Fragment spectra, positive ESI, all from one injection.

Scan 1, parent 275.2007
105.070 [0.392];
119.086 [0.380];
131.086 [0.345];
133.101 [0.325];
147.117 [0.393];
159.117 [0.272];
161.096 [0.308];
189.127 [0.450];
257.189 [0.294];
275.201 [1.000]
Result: The ion is C18H27O2+. (p = 1.00). It comes off at 4.1 min.

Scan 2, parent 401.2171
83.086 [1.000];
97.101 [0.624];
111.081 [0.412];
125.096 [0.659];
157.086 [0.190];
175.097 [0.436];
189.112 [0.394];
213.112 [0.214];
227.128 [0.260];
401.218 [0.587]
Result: Tentative composition C20H33O8+. (p = 0.70). It comes off at 4.1 min.

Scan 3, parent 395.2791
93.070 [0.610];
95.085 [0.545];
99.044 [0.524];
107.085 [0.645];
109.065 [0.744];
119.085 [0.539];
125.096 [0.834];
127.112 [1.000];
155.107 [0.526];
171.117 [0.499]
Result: Tentative composition C23H39O5+. (p = 0.56). It comes off at 4.1 min.

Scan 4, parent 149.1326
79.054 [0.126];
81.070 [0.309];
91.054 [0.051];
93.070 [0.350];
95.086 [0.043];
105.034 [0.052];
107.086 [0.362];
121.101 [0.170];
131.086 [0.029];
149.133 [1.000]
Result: The ion is C11H17+. (p = 1.00). It comes off at 4.2 min.

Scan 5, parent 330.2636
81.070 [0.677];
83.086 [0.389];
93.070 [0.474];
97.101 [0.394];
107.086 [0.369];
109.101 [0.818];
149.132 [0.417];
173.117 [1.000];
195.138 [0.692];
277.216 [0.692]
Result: C18H36NO4+; most likely C18H32O4 as [M+NH4]+. No structure assigned. (p = 0.95). It comes off at 4.2 min.

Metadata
Species named by the depositors: Homo sapiens
MS platform: Q Exactive
Preparation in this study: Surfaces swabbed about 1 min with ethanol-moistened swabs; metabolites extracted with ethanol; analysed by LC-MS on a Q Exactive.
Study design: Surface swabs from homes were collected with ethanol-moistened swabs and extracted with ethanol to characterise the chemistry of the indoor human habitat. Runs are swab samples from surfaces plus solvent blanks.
Extract: ethanol
Setting: house
Material: surface swab
Project: Homechem LCMS data
Keywords: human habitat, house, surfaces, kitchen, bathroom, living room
